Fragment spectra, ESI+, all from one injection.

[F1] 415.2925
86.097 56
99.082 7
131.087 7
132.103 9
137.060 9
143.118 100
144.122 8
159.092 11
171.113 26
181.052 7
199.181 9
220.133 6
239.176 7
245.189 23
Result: Ion C20H39N4O5+, likely [M+H]+ of C20H38N4O5; structure open. (p = 0.95). Retention 4.2 min.
Peak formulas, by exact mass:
m/z 239.176 C13H23N2O2+
m/z 199.181 C11H23N2O+
m/z 171.113 C8H15N2O2+
m/z 159.092 C10H11N2+
m/z 143.118 C7H15N2O+
m/z 137.060 C8H9O2+
m/z 132.103 C6H14NO2+
m/z 131.087 C10H11+
m/z 86.097 C5H12N+

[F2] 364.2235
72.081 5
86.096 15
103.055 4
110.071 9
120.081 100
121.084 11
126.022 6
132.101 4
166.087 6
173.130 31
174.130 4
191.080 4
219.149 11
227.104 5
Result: Ion C19H30N3O4+, likely [M+H]+ of C19H29N3O4; structure open. (p = 0.98). Retention 3.7 min.
Possible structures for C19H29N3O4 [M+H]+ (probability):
0.14 Phe-Val-Val, CC(C)C(NC(=O)C(NC(=O)C(N)Cc1ccccc1)C(C)C)C(=O)O
0.05 Val-Phe-Val, CC(C)C(N)C(=O)NC(Cc1ccccc1)C(=O)NC(C(=O)O)C(C)C
0.81 other
Peak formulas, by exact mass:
m/z 227.104 C10H15N2O4+
m/z 219.149 C13H19N2O+
m/z 173.130 C8H17N2O2+
m/z 166.087 C9H12NO2+
m/z 120.081 C8H10N+
m/z 110.071 C5H8N3+
m/z 103.055 C8H7+
m/z 86.096 C5H12N+
m/z 72.081 C4H10N+

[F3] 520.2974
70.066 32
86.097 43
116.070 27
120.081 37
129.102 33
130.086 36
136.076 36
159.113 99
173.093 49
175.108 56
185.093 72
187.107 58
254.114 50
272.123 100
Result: Ion C22H42N5O9+, likely [M+H]+ of C22H41N5O9; structure open. (p = 0.93). Retention 3.4 min.
Peak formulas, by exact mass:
m/z 272.123 C11H18N3O5+
m/z 254.114 C11H16N3O4+
m/z 185.093 C8H13N2O3+
m/z 175.108 C7H15N2O3+
m/z 173.093 C7H13N2O3+
m/z 159.113 C7H15N2O2+
m/z 136.076 C8H10NO+
m/z 130.086 C6H12NO2+
m/z 129.102 C6H13N2O+
m/z 120.081 C8H10N+
m/z 86.097 C5H12N+
m/z 70.066 C4H8N+

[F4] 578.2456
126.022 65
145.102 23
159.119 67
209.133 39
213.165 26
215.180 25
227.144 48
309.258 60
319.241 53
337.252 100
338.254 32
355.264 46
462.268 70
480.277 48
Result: The ion is C26H44NO9S2+. (p = 0.98). Retention 4.5 min.
Peak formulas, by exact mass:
m/z 480.277 C26H42NO5S+
m/z 355.264 C24H35O2+
m/z 337.252 C24H33O+
m/z 309.258 C23H33+
m/z 227.144 C16H19O+
m/z 215.180 C16H23+
m/z 213.165 C16H21+
m/z 209.133 C16H17+
m/z 145.102 C11H13+
m/z 126.022 C2H8NO3S+

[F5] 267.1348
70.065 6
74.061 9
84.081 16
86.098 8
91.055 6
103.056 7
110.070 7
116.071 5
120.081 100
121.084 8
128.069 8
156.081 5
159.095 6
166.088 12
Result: Ion C13H19N2O4+, likely [M+H]+ of C13H18N2O4; structure open. (p = 0.97). Retention 2.9 min.
Possible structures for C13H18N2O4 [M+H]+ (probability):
0.22 H-Thr-Phe-OH, CC(O)C(N)C(=O)NC(Cc1ccccc1)C(=O)O
0.06 COCC(N)C(=O)NC(Cc1ccccc1)C(=O)O
0.04 CNC(CO)C(=O)NC(Cc1ccccc1)C(=O)O (in silico)
0.68 other
Peak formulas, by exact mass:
m/z 156.081 C11H10N+
m/z 120.081 C8H10N+
m/z 116.071 C5H10NO2+
m/z 91.055 C7H7+
m/z 84.081 C5H10N+
m/z 74.061 C3H8NO+
m/z 70.065 C4H8N+

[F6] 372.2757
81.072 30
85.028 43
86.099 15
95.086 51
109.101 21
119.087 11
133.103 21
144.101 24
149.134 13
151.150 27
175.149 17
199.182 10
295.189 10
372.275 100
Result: acylcarnitine; CAR 13:1;O; C20H37NO5; [M+H]+. Only the carbons, unsaturation and extra oxygens of the chain are known. Retention 4.5 min.
Peak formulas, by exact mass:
m/z 372.275 precursor
m/z 175.149 C13H19+
m/z 133.103 C10H13+
m/z 109.101 C8H13+
m/z 95.086 C7H11+
m/z 85.028 C4H5O2+

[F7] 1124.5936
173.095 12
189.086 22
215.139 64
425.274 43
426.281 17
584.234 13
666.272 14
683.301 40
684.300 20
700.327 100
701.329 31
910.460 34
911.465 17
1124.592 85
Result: The ion is C53H90NO24+. Another ion of the same compound would help confirm this. (p = 0.90). Retention 4.1 min.
Peak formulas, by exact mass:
m/z 1124.592 precursor
m/z 700.327 C26H54NO20+
m/z 684.300 C33H48O15+•
m/z 683.301 C26H51O20+
m/z 666.272 C29H46O17+•
m/z 426.281 C30H36NO+
m/z 425.274 C20H41O9+

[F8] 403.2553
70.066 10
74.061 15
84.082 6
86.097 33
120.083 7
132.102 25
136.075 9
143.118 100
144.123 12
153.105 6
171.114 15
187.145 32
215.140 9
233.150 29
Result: Ion C18H35N4O6+, likely [M+H]+ of C18H34N4O6; structure open. (p = 0.95). Retention 3.7 min.
Possible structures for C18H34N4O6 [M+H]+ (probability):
0.07 CC(C)CC(NC(=O)C(NC(=O)C(CC(C)C)NC(=O)CN)C(C)O)C(=O)O (in silico)
0.03 CCC(C)C(NC(=O)CN)C(=O)NC(C(=O)NC(CC(C)C)C(=O)O)C(C)O (in silico)
0.03 CCC(C)C(NC(=O)C(NC(=O)C(CC(C)C)NC(=O)CN)C(C)O)C(=O)O (in silico)
0.87 other
Peak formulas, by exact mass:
m/z 233.150 C10H21N2O4+
m/z 215.140 C10H19N2O3+
m/z 187.145 C9H19N2O2+
m/z 171.114 C8H15N2O2+
m/z 143.118 C7H15N2O+
m/z 132.102 C6H14NO2+
m/z 86.097 C5H12N+
m/z 74.061 C3H8NO+
m/z 70.066 C4H8N+

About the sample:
Organism or sample type: Acinonyx jubatus
Mass spectrometer: maXis
Preparation in this study: Dried feces extracted with methanol-water (1:1); sulfadimethoxine internal standard; C18 reverse-phase UHPLC with Bruker maXis Impact HD, positive ESI, data-dependent MS/MS.
Material: feces
Method: C18 positive ESI maXis
Treatment: diet change to new meat diet
Health: unhealthy
Time: Pre-transition
Dataset: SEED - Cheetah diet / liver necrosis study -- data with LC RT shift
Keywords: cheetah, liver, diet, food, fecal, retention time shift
